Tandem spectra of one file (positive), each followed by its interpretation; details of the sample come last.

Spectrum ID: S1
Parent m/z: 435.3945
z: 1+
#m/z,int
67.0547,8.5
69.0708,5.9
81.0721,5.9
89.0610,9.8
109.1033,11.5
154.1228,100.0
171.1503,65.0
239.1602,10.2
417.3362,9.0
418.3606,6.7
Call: Ion formula C27H51N2O2+; adduct and structure open. Estimated probability 1.00. Observed at 520 s.
Annotated peaks: 67.0547: C5H7+; 69.0708: C5H9+; 154.1228: C9H16NO+; 171.1503: C9H19N2O+

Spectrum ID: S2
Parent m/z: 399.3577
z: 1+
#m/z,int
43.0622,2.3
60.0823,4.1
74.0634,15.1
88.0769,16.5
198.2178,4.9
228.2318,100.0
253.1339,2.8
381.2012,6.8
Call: Ion C23H47N2O3+, likely [M+H]+ of C23H46N2O3; structure open. Estimated probability 0.95. Observed at 372 s.
Annotated peaks: 88.0769: C4H10NO+; 228.2318: C14H30NO+

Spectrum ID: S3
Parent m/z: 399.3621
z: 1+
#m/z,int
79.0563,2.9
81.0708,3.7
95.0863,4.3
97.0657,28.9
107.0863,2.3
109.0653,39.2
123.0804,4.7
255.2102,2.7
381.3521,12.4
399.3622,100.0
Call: Ion formula C28H47O+; adduct and structure open. Estimated probability 1.00. Observed at 636 s.
Annotated peaks: 81.0708: C6H9+; 95.0863: C7H11+; 97.0657: C6H9O+; 107.0863: C8H11+; 109.0653: C7H9O+; 123.0804: C8H11O+; 255.2102: C19H27+; 381.3521: C28H45+; 399.3622: C28H47O+ precursor

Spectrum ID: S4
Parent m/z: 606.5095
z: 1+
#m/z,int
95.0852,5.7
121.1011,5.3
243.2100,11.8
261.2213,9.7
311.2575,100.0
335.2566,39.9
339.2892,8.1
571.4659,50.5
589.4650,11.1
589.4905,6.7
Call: Ion C37H68NO5+, likely [M+NH4]+ of C37H64O5; structure open. Estimated probability 0.94. Observed at 643 s.
Annotated peaks: 95.0852: C7H11+; 121.1011: C9H13+; 243.2100: C18H27+; 261.2213: C18H29O+; 311.2575: C19H35O3+; 335.2566: C21H35O3+; 339.2892: C21H39O3+

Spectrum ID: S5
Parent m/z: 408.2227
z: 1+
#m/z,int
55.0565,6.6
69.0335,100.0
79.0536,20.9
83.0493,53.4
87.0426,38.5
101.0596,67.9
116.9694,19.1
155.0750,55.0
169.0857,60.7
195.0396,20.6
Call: Ion C18H34NO9+, likely [M+NH4]+ of C18H30O9; structure open. Estimated probability 0.94. Observed at 281 s.
Annotated peaks: 69.0335: C4H5O+; 79.0536: C6H7+; 83.0493: C5H7O+; 101.0596: C5H9O2+; 169.0857: C9H13O3+

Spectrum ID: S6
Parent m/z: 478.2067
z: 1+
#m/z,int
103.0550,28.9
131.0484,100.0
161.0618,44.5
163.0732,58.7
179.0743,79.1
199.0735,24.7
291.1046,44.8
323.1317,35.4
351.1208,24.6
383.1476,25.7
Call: Ion formula C24H32NO9+; adduct and structure open. Estimated probability 0.99. Observed at 265 s.
Annotated peaks: 103.0550: C8H7+; 131.0484: C9H7O+; 179.0743: C13H9N+•; 323.1317: C13H23O9+; 351.1208: C21H19O5+; 383.1476: C22H23O6+

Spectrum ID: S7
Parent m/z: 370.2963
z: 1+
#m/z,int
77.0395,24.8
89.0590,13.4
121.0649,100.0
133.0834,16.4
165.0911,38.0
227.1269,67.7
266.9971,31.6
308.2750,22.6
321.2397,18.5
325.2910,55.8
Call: Ion C21H40NO4+, likely [M+NH4]+ of C21H36O4; structure open. Estimated probability 0.95. Observed at 468 s.
Annotated peaks: 77.0395: C6H5+; 121.0649: C8H9O+; 165.0911: C10H13O2+; 227.1269: C12H19O4+

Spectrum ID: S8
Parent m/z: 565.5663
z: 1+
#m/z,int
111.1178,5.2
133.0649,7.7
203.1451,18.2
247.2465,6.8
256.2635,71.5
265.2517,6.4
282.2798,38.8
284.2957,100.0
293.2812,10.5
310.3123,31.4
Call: Ion formula C36H73N2O2+; adduct and structure open. Estimated probability 0.97. Observed at 564 s.
Annotated peaks: 111.1178: C8H15+; 133.0649: C9H9O+; 256.2635: C16H34NO+; 265.2517: C18H33O+; 282.2798: C18H36NO+; 284.2957: C18H38NO+; 310.3123: C20H40NO+
Structure candidates for C36H72N2O2 [M+H]+, most likely first: CCCCCCCCCCCCCCCCCC(=O)NC(C)NC(=O)CCCCCCCCCCCCCCC (in silico), p=15%; something else, p=85%

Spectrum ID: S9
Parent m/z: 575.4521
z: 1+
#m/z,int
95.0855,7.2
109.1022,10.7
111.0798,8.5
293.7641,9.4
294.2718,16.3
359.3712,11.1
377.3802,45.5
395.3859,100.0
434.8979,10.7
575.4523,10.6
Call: Ion C32H63O8+, likely [M+H]+ of C32H62O8; structure open. Estimated probability 0.94. Observed at 527 s.
Annotated peaks: 95.0855: C7H11+; 109.1022: C8H13+; 111.0798: C7H11O+; 377.3802: C26H49O+; 395.3859: C26H51O2+; 575.4523: C32H63O8+ precursor
Structure candidates for C32H62O8 [M+H]+, most likely first: 1-(O-Glucopyranosyl)-3-keto-25R-hexacosanol, CC(O)CCCCCCCCCCCCCCCCCCCCCC(=O)CCOC1OC(CO)C(O)C(O)C1O, p=32%; something else, p=68%

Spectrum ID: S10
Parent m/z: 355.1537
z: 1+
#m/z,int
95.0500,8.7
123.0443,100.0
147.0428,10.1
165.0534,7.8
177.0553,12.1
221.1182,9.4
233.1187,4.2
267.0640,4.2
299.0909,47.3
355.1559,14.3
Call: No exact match. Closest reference: Preglabridin, CC(C)=CCc1c(O)ccc2c1OCC(c1ccc(O)cc1O)C2 ([M+H]+ 327.1591), shifted by +27.9949 (+CO). So [M+H]+ of C21H22O5. The link is tentative. Observed at 346 s.
Annotated peaks: 95.0500: C6H7O+; 123.0443: C7H7O2+; 177.0553: C10H9O3+; 299.0909: C17H15O5+; 355.1559: C21H23O5+ precursor

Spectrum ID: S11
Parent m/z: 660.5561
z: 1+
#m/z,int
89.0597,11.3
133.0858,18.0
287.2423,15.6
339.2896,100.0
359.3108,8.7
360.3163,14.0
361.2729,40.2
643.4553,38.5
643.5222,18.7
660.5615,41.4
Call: Ion C41H74NO5+, likely [M+NH4]+ of C41H70O5; structure open. Estimated probability 0.98. Observed at 677 s.
Annotated peaks: 339.2896: C21H39O3+; 361.2729: C23H37O3+; 660.5615: C41H74NO5+ precursor

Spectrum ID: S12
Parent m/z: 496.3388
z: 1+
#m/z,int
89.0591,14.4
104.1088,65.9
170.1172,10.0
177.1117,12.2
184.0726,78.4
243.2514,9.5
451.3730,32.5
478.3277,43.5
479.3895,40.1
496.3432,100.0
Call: Ion formula C24H51NO7P+; adduct and structure open. May be an in-source fragment. Estimated probability 0.99. Observed at 492 s.
Annotated peaks: 170.1172: C9H16NO2+; 184.0726: C5H15NO4P+; 478.3277: C24H49NO6P+; 496.3432: C24H51NO7P+ precursor

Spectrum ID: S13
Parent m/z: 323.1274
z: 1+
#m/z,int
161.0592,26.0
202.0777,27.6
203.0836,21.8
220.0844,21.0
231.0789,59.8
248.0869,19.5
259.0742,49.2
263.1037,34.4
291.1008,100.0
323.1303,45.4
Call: Ion formula C20H19O4+; adduct and structure open. Estimated probability 1.00. Observed at 422 s.
Annotated peaks: 161.0592: C10H9O2+; 202.0777: C16H10+•; 231.0789: C17H11O+; 259.0742: C18H11O2+; 291.1008: C19H15O3+; 323.1303: C20H19O4+ precursor

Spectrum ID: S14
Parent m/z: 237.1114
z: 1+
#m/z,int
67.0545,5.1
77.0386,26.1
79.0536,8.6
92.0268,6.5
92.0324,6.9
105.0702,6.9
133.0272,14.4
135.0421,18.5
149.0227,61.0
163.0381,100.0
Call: Ion C13H17O4+, likely [M+H]+ of C13H16O4; structure open. Estimated probability 0.99. Observed at 344 s.
Annotated peaks: 67.0545: C5H7+; 77.0386: C6H5+; 79.0536: C6H7+; 105.0702: C8H9+; 149.0227: C8H5O3+; 163.0381: C9H7O3+
Structure candidates for C13H16O4 [M+H]+, most likely first: Butyl methyl phthalate, CCCCOC(=O)c1ccccc1C(=O)OC, p=34%; something else, p=66%

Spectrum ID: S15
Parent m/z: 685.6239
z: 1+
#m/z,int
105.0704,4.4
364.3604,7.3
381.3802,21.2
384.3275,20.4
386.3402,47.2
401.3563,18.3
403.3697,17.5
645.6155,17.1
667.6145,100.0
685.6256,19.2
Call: Ion C44H81N2O3+, likely [M+H]+ of C44H80N2O3; structure open. Likely class: Fatty Acyls. Estimated probability 0.85. Observed at 580 s.
Annotated peaks: 105.0704: C8H9+; 384.3275: C26H42NO+; 386.3402: C26H44NO+; 403.3697: C26H47N2O+; 645.6155: C43H81O3+; 667.6145: C44H79N2O2+; 685.6256: C44H81N2O3+ precursor
Structure candidates for C44H80N2O3 [M+H]+, most likely first: CCCCCCCCCCCCCCCCCC(=O)NCc1cccc(CNC(=O)CCCCCCCCCCC(O)CCCCCC)c1, p=16%; CCCCCCCCCCCCCCCCCC(=O)NCc1cccc(CNC(=O)CCCCCCCCCCCCCCCCCO)c1 (in silico), p=3%; something else, p=81%

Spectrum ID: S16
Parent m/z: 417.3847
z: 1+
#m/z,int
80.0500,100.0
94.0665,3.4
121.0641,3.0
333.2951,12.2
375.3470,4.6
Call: Ion formula C27H49N2O+; adduct and structure open. Estimated probability 0.95. Observed at 586 s.
Annotated peaks: 80.0500: C5H6N+

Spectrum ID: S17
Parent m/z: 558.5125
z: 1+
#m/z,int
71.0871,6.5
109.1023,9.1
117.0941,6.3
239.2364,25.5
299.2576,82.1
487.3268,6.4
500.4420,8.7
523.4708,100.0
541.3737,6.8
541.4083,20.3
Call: Best ion formula, uncertain: C33H68NO5+. Observed at 680 s.
Annotated peaks: 109.1023: C8H13+; 239.2364: C16H31O+; 299.2576: C18H35O3+; 523.4708: C33H63O4+

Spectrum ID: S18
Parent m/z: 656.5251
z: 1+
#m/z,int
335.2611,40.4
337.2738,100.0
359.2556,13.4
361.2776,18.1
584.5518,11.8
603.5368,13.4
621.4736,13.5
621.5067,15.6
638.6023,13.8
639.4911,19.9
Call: Ion formula C41H70NO5+; adduct and structure open. Estimated probability 1.00. Observed at 633 s.
Annotated peaks: 335.2611: C24H33N+•; 337.2738: C21H37O3+

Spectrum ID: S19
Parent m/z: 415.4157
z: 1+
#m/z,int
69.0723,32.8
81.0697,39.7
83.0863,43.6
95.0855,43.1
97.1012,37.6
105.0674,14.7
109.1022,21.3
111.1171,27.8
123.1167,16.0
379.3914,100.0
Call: Ion C26H55O3+, likely [M+H]+ of C26H54O3; structure open. Estimated probability 0.95. Observed at 558 s.
Annotated peaks: 81.0697: C6H9+; 83.0863: C6H11+; 95.0855: C7H11+; 97.1012: C7H13+; 109.1022: C8H13+; 111.1171: C8H15+; 123.1167: C9H15+; 379.3914: C26H51O+

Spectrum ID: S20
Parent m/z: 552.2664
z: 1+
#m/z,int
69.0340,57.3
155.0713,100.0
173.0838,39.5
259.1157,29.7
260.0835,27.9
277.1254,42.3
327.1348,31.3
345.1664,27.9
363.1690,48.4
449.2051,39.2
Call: Ion formula C24H42NO13+; adduct and structure open. Likely class: Carboxylic acids and derivatives. Estimated probability 0.99. Observed at 278 s.
Annotated peaks: 69.0340: C4H5O+; 155.0713: C8H11O3+; 173.0838: C11H11NO+•; 260.0835: C18H12O2+•

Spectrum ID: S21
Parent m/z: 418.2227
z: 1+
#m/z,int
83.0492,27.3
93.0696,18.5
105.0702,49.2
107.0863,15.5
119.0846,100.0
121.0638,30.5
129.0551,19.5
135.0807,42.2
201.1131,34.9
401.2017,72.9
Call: Ion formula C23H32NO6+; adduct and structure open. Estimated probability 0.96. Observed at 344 s.
Annotated peaks: 83.0492: C5H7O+; 93.0696: C7H9+; 105.0702: C8H9+; 107.0863: C8H11+; 119.0846: C9H11+; 121.0638: C8H9O+; 129.0551: C6H9O3+; 135.0807: C9H11O+; 201.1131: C10H17O4+
Structure candidates for C23H28O6 [M+NH4]+, most likely first: Cc1ccc(C2OCC3OC(c4ccc(C)c(C)c4)OC(C(O)CO)C3O2)cc1, p=5%; CCc1ccc(C2OC3COC(c4ccc(C)cc4)OC3C(C(O)CO)O2)cc1, p=5%; something else, p=90%

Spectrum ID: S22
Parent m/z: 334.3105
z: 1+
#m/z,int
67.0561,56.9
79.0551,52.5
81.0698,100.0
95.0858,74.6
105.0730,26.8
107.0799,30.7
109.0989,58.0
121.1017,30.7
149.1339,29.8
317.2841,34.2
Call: Ion formula C22H40NO+; adduct and structure open. Estimated probability 1.00. Observed at 543 s.
Annotated peaks: 79.0551: C6H7+; 81.0698: C6H9+; 95.0858: C7H11+; 121.1017: C9H13+; 317.2841: C22H37O+

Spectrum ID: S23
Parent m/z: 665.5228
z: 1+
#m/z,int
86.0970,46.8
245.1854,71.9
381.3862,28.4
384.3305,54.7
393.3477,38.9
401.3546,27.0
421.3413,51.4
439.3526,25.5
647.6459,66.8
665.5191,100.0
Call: Ion C37H69N4O6+, likely [M+H]+ of C37H68N4O6; structure open. Estimated probability 0.93. Observed at 565 s.
Annotated peaks: 86.0970: C5H12N+; 245.1854: C12H25N2O3+; 381.3862: C24H49N2O+; 393.3477: C24H45N2O2+; 401.3546: C26H45N2O+; 439.3526: C25H47N2O4+; 665.5191: C37H69N4O6+ precursor

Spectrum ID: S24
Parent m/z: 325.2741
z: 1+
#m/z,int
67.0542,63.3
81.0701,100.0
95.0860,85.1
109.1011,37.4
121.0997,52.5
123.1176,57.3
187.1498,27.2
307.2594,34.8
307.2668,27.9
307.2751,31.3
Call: Ion formula C20H37O3+; adduct and structure open. Estimated probability 0.99. Observed at 493 s.
Annotated peaks: 67.0542: C5H7+; 81.0701: C6H9+; 95.0860: C7H11+; 109.1011: C8H13+; 123.1176: C9H15+

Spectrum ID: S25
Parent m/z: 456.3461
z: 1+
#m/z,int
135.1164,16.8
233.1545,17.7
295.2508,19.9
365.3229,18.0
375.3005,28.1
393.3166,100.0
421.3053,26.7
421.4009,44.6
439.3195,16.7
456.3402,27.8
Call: Ion formula C29H46NO3+; adduct and structure open. Estimated probability 0.91. Observed at 563 s.
Annotated peaks: 135.1164: C10H15+; 233.1545: C15H21O2+; 365.3229: C27H41+; 393.3166: C28H41O+; 439.3195: C29H43O3+

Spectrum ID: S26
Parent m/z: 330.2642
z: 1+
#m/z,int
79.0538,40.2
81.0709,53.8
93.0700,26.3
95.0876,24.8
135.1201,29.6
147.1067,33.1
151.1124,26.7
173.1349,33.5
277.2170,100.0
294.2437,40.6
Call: Ion formula C18H36NO4+; adduct and structure open. Estimated probability 0.92. Observed at 304 s.
Annotated peaks: 79.0538: C6H7+; 81.0709: C6H9+; 93.0700: C7H9+; 151.1124: C10H15O+; 277.2170: C18H29O2+; 294.2437: C18H32NO2+

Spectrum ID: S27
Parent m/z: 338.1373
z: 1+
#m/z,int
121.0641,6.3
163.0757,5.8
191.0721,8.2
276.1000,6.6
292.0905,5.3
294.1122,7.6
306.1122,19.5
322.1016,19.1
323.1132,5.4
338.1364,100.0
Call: Ion formula C20H20NO4+; adduct and structure open. Estimated probability 1.00. Observed at 358 s.
Annotated peaks: 121.0641: C8H9O+; 163.0757: C10H11O2+; 191.0721: C14H9N+•; 294.1122: C18H16NO3+; 306.1122: C19H16NO3+; 323.1132: C19H17NO4+•; 338.1364: C20H20NO4+ precursor

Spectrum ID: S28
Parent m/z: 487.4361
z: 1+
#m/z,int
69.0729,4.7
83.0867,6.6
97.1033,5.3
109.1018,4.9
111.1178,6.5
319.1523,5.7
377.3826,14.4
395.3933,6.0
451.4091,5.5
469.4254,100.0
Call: Ion formula C29H59O5+; adduct and structure open. Another ion of the same compound would help confirm this. Estimated probability 0.91. Observed at 577 s.
Annotated peaks: 83.0867: C6H11+; 109.1018: C8H13+; 111.1178: C8H15+; 469.4254: C29H57O4+

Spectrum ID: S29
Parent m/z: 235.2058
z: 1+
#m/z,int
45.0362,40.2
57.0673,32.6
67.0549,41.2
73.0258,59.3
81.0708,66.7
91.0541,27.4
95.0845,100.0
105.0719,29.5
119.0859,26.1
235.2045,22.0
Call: Ion formula C16H27O+; adduct and structure open. Estimated probability 0.98. Observed at 468 s.
Annotated peaks: 67.0549: C5H7+; 81.0708: C6H9+; 91.0541: C7H7+; 95.0845: C7H11+; 119.0859: C9H11+; 235.2045: C16H27O+ precursor

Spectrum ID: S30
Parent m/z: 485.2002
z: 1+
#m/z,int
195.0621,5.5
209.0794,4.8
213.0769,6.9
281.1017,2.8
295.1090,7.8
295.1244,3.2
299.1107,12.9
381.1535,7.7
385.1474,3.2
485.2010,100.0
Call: Ion C21H34NaO11+, likely [M+Na]+ of C21H34O11; structure open. Estimated probability 1.00. Observed at 283 s.
Annotated peaks: 195.0621: C8H12NaO4+; 209.0794: C9H14NaO4+; 213.0769: C10H13O5+; 485.2010: C21H34NaO11+ precursor
Structure candidates for C21H34O11 [M+Na]+, most likely first: COC(=O)CC(C)OC(=O)CC(C)OC(=O)CC(C)OC(=O)CC(C)OC(=O)CC(C)O (in silico), p=23%; something else, p=77%

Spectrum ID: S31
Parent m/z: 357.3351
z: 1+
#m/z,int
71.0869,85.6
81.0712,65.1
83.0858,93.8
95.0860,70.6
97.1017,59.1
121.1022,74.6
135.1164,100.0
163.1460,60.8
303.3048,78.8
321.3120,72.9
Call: Ion C22H45O3+, likely [M+H]+ of C22H44O3; structure open. Estimated probability 0.98. Observed at 542 s.
Annotated peaks: 83.0858: C6H11+; 95.0860: C7H11+; 97.1017: C7H13+; 121.1022: C9H13+; 135.1164: C10H15+; 303.3048: C22H39+

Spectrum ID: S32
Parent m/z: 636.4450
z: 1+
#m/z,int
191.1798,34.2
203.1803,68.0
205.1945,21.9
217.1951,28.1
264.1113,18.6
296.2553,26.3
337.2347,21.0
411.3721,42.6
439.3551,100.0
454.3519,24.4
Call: Ion formula C36H62NO8+; adduct and structure open. Estimated probability 0.91. Observed at 424 s.
Annotated peaks: 191.1798: C14H23+; 203.1803: C15H23+; 205.1945: C15H25+; 217.1951: C16H25+; 439.3551: C30H47O2+; 454.3519: C26H48NO5+

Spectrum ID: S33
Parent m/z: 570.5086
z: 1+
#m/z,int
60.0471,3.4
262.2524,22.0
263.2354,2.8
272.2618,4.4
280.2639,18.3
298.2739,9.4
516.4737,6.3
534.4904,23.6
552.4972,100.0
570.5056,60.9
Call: Ion formula C34H68NO5+; adduct and structure open. Estimated probability 1.00. Observed at 636 s.
Annotated peaks: 262.2524: C18H32N+; 280.2639: C18H34NO+; 298.2739: C18H36NO2+; 534.4904: C34H64NO3+; 552.4972: C34H66NO4+; 570.5056: C34H68NO5+ precursor

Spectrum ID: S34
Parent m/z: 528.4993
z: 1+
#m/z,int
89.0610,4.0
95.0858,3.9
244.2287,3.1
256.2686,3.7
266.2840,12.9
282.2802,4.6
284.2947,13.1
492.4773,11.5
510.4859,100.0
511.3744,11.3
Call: Ion C32H66NO4+, likely [M+H]+ of C32H65NO4; structure open. Likely class: Sphingolipids. Estimated probability 0.95. Observed at 631 s.
Annotated peaks: 266.2840: C18H36N+; 282.2802: C18H36NO+; 284.2947: C18H38NO+; 492.4773: C32H62NO2+; 510.4859: C32H64NO3+

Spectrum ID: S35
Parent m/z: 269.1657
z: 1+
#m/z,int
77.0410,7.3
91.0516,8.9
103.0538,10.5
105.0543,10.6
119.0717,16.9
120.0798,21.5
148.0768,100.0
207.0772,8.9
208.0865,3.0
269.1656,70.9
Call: Ion C17H21N2O+, likely [M+H]+ of C17H20N2O; structure open. Estimated probability 0.89. Observed at 341 s.
Annotated peaks: 103.0538: C8H7+; 120.0798: C8H10N+; 148.0768: C9H10NO+; 269.1656: C17H21N2O+ precursor
Structure candidates for C17H20N2O [M+H]+, most likely first: Michler`s ketone, CN(C)c1ccc(C(=O)c2ccc(N(C)C)cc2)cc1, p=19%; something else, p=81%

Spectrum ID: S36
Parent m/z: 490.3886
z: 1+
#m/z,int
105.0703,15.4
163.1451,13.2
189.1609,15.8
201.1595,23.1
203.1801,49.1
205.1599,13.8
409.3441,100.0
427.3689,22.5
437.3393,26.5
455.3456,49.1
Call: Ion formula C30H52NO4+; adduct and structure open. Likely class: Prenol lipids. Estimated probability 1.00. Observed at 451 s.
Annotated peaks: 105.0703: C8H9+; 203.1801: C15H23+; 205.1599: C14H21O+; 409.3441: C29H45O+; 437.3393: C30H45O2+

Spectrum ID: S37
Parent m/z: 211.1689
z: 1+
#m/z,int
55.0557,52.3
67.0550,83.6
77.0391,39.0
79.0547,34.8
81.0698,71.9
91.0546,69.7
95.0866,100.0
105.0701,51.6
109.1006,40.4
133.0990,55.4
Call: Ion formula C13H23O2+; adduct and structure open. Estimated probability 1.00. Observed at 307 s.
Annotated peaks: 67.0550: C5H7+; 77.0391: C6H5+; 79.0547: C6H7+; 81.0698: C6H9+; 91.0546: C7H7+; 95.0866: C7H11+; 105.0701: C8H9+; 109.1006: C8H13+

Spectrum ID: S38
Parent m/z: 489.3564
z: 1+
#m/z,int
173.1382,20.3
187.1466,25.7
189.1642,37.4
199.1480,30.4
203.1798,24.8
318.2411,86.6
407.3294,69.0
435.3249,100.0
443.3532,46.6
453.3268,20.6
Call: Ion formula C30H49O5+; adduct and structure open. Estimated probability 1.00. Observed at 429 s.
Annotated peaks: 189.1642: C14H21+; 199.1480: C15H19+; 203.1798: C15H23+; 407.3294: C29H43O+; 435.3249: C30H43O2+; 443.3532: C29H47O3+
Structure candidates for C30H48O5 [M+H]+, most likely first: euscaphic acid, CC1CCC2(C(=O)O)CCC3(C)C(=CCC4C5(C)CC(O)C(O)C(C)(C)C5CCC43C)C2C1(C)O, p=10%; Camelliagenin B, CC1(C)CC(O)C2(CO)C(O)CC3(C)C(=CCC4C5(C)CCC(O)C(C)(C=O)C5CCC43C)C2C1, p=4%; CC1(C)CC(C(=O)O)C2C(O)CC3(C)C(=CCC4C5(C)CCC(O)C(C)(CO)C5CCC43C)C2C1, p=3%; something else, p=83%

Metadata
Acquired on: TripleTOF 5600
Sample: run type: pooled QC; method: positive mode, TripleTOF 5600
Project: Nitrogen deposition soil samples
